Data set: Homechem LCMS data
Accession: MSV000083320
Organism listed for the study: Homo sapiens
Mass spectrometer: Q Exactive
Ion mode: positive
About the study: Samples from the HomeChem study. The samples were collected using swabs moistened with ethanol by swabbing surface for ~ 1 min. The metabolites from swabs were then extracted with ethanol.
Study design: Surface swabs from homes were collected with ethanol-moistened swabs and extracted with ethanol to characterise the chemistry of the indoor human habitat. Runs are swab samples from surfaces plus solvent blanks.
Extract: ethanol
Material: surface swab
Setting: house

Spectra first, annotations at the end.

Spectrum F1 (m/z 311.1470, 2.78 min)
93.0698 Th / 3 C7H9+
95.0491 Th / 3 C6H7O+
95.0854 Th / 3 C7H11+
99.0441 Th / 5 C5H7O2+
99.0804 Th / 2 C6H11O+
105.0700 Th / 2 C8H9+
107.0854 Th / 4 C8H11+
109.0648 Th / 4 C7H9O+
109.1011 Th / 2 C8H13+
111.0803 Th / 3 C7H11O+
119.0854 Th / 2 C9H11+
121.1010 Th / 2 C9H13+
123.0805 Th / 6 C8H11O+
125.0597 Th / 3 C7H9O2+
125.0961 Th / 6 C8H13O+
127.0756 Th / 2 C7H11O2+
127.1117 Th / 2 C8H15O+
133.1010 Th / 2 C10H13+
135.0803 Th / 3 C9H11O+
137.0965 Th / 2 C9H13O+
139.0501 Th / 9
145.1011 Th / 2 C11H13+
149.0963 Th / 3 C10H13O+
153.0908 Th / 3 C9H13O2+
163.1120 Th / 2 C11H15O+
165.0907 Th / 3 C10H13O2+
189.1272 Th / 2 C13H17O+
249.1462 Th / 7 C13H22NaO3+
251.0705 Th / 5
251.1260 Th / 5 C12H20NaO4+
275.1305 Th / 3
275.1644 Th / 3
293.0809 Th / 2
293.1364 Th / 20 C14H22NaO5+
293.1734 Th / 3
311.1465 Th / 100 precursor
Spectrum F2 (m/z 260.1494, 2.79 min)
81.0699 Th / 5 C6H9+
93.0698 Th / 2
95.0493 Th / 2
95.0856 Th / 9 C7H11+
97.0648 Th / 3
99.0442 Th / 19 C5H7O2+
101.0597 Th / 10 C5H9O2+
119.0856 Th / 18 C9H11+
123.0437 Th / 4
123.0804 Th / 25 C8H11O+
125.0594 Th / 5 C7H9O2+
127.0754 Th / 3
129.0546 Th / 12 C6H9O3+
133.1010 Th / 4 C10H13+
137.0961 Th / 6 C9H13O+
141.0911 Th / 3
147.0802 Th / 16 C10H11O+
149.0960 Th / 4
151.1118 Th / 7 C10H15O+
155.1068 Th / 8 C9H15O2+
161.0961 Th / 24 C11H13O+
165.0909 Th / 26 C10H13O2+
179.1065 Th / 33 C11H15O2+
183.1014 Th / 77 C10H15O3+
189.0910 Th / 15 C12H13O2+
207.1015 Th / 100 C12H15O3+
225.1125 Th / 19 C12H17O4+
243.1227 Th / 47 C12H19O5+
Spectrum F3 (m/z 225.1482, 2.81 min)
81.0700 Th / 23 C6H9+
83.0492 Th / 26 C5H7O+
85.0285 Th / 23 C4H5O2+
93.0698 Th / 26 C7H9+
95.0491 Th / 52 C6H7O+
95.0854 Th / 22 C7H11+
97.0648 Th / 31 C6H9O+
99.0440 Th / 100 C5H7O2+
105.0698 Th / 33 C8H9+
107.0855 Th / 42 C8H11+
109.0647 Th / 42 C7H9O+
111.0441 Th / 19 C6H7O2+
111.0803 Th / 28 C7H11O+
119.0854 Th / 41 C9H11+
121.1011 Th / 35 C9H13+
123.0439 Th / 27 C7H7O2+
123.0804 Th / 46 C8H11O+
125.0960 Th / 80 C8H13O+
133.1011 Th / 22 C10H13+
135.0803 Th / 24 C9H11O+
137.0959 Th / 34 C9H13O+
139.0753 Th / 23 C8H11O2+
147.0803 Th / 30 C10H11O+
147.1166 Th / 31 C11H15+
149.0961 Th / 73 C10H13O+
151.1117 Th / 28 C10H15O+
161.0960 Th / 51 C11H13O+
165.0909 Th / 22 C10H13O2+
165.1275 Th / 24 C11H17O+
167.1066 Th / 36 C10H15O2+
179.1065 Th / 88 C11H15O2+
189.0911 Th / 29
189.1274 Th / 32 C13H17O+
207.1017 Th / 72
207.1377 Th / 71 C13H19O2+
225.1468 Th / 34 precursor
Spectrum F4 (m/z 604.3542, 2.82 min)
81.0336 Th / 3
83.0493 Th / 10 C5H7O+
85.0285 Th / 2
87.0441 Th / 42 C4H7O2+
89.0597 Th / 100 C4H9O2+
95.0492 Th / 4
99.0441 Th / 35 C5H7O2+
107.0702 Th / 3
111.0441 Th / 19 C6H7O2+
113.0598 Th / 2
125.0598 Th / 10 C7H9O2+
129.0545 Th / 5 C6H9O3+
131.0705 Th / 6 C6H11O3+
133.0859 Th / 51 C6H13O3+
137.0596 Th / 4 C8H9O2+
151.0960 Th / 2
155.0701 Th / 18 C8H11O3+
163.0755 Th / 3
167.0702 Th / 9 C9H11O3+
168.0737 Th / 5
169.0756 Th / 2
173.0812 Th / 7 C8H13O4+
175.0966 Th / 3
177.1122 Th / 9 C8H17O4+
181.0496 Th / 7 C9H9O4+
193.0860 Th / 3
195.1227 Th / 4
199.0965 Th / 3
239.1497 Th / 3
243.1228 Th / 4
261.1344 Th / 2
287.1485 Th / 3
305.1603 Th / 3
499.2776 Th / 2
587.3271 Th / 17 C26H51O14+
Spectrum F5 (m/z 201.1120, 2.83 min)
83.0856 Th / 33 C6H11+
89.0231 Th / 2 C3H5O3+
91.0541 Th / 1
93.0700 Th / 4 C7H9+
95.0491 Th / 2 C6H7O+
95.0855 Th / 5 C7H11+
97.0646 Th / 2 C6H9O+
99.0437 Th / 3 C5H7O2+
105.0698 Th / 1 C8H9+
111.0804 Th / 17 C7H11O+
121.0646 Th / 1 C8H9O+
128.0618 Th / 1
129.0910 Th / 3 C7H13O2+
131.0852 Th / 2
138.0997 Th / 2
139.0753 Th / 7 C8H11O2+
141.0694 Th / 2
143.0854 Th / 4
145.0645 Th / 3
145.1008 Th / 5
155.0862 Th / 2
155.1062 Th / 2 C9H15O2+
157.0860 Th / 15 C8H13O3+
157.1006 Th / 2
158.0725 Th / 4
159.0799 Th / 2
159.0920 Th / 1
159.1168 Th / 4
165.0908 Th / 2 C10H13O2+
173.0961 Th / 4
173.1318 Th / 1
175.0966 Th / 2 C8H15O4+
183.1020 Th / 15 C10H15O3+
183.1173 Th / 3
186.0673 Th / 2
201.1116 Th / 100 precursor

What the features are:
F1 (311.1470): Ion C14H24NaO6+, likely [M+Na]+ of C14H24O6; structure open. Confidence 0.93.
Chance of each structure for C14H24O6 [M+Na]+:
3,10-dihydroxy-4,9-dimethyldodec-6-enedioic acid, CC(CC=CCC(C)C(O)CC(=O)O)C(O)CC(=O)O 27%
not listed 73%
F2 (260.1494): Ion C12H22NO5+, likely [M+NH4]+ of C12H18O5; structure open. Confidence 0.99.
Chance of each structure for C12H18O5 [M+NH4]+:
O=C(O)CC1CCC2OC3CC2(CCC3O)O1 9%
8-hydroxy-2,7-dimethyldeca-2,4-dienedioic acid, CC(=CC=CCC(C)C(O)CC(=O)O)C(=O)O 4%
not listed 87%
F3 (225.1482): Ion formula C13H21O3+; adduct and structure open. Confidence 1.00.
F4 (604.3542): Ion C26H54NO14+, likely [M+NH4]+ of C26H50O14; structure open. Confidence 0.97.
F5 (201.1120): Ion formula C10H17O4+; adduct and structure open. Possibly formed in the source. Confidence 0.99.
